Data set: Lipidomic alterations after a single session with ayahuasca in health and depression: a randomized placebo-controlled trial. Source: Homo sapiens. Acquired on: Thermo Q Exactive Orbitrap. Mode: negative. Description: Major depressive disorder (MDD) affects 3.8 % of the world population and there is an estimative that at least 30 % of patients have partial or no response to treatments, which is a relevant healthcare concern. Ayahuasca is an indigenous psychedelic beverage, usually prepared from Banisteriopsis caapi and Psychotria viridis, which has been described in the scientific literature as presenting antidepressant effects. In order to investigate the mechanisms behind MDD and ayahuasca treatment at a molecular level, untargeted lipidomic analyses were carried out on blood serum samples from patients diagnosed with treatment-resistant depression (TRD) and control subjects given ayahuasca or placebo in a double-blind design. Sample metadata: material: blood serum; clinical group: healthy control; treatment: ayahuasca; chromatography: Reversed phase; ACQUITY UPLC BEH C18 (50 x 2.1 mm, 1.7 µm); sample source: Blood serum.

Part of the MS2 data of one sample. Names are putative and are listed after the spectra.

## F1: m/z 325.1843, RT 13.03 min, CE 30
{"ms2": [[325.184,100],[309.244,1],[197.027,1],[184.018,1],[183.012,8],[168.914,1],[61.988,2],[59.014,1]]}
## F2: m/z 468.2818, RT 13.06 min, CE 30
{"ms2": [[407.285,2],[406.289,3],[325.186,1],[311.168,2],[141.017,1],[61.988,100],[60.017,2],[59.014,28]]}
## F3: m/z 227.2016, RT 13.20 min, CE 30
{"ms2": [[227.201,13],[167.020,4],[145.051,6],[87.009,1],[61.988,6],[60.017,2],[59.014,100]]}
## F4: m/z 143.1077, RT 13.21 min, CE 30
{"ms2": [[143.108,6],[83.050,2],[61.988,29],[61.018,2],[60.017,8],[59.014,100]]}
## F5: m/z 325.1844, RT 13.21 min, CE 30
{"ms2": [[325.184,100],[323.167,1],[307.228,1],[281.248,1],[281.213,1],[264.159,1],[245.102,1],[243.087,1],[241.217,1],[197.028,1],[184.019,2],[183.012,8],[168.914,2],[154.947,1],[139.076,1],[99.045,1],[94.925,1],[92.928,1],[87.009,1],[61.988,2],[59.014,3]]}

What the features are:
F1 (325.1843): Composition C18H29O3S-; not identified further.
Peaks:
  59.014 C2H3O2-
  183.012 C8H7O3S-
  197.027 C9H9O3S-
  325.184 C18H29O3S- (precursor)
F2 (468.2818): Precursor ion composition C21H42NO10-; no structure assigned.
Peaks:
  59.014 C2H3O2-
F3 (227.2016): Ion C14H27O2-, likely [M-H]- of C14H28O2; structure open.
Structure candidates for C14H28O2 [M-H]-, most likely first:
  Dodecyl acetate, CCCCCCCCCCCCOC(C)=O (45%)
  other (55%)
Peaks:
  59.014 C2H3O2-
  227.201 C14H27O2- (precursor)
F4 (143.1077): Composition C8H15O2-; not identified further.
Peaks:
  59.014 C2H3O2-
  143.108 C8H15O2- (precursor)
F5 (325.1844): Composition C18H29O3S-; not identified further. Class: Benzene and substituted derivatives.
Peaks:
  59.014 C2H3O2-
  87.009 C3H3O3-
  99.045 C5H7O2-
  139.076 C8H11O2-
  183.012 C8H7O3S-
  197.028 C9H9O3S-
  281.213 C17H29O3-
  325.184 C18H29O3S- (precursor)
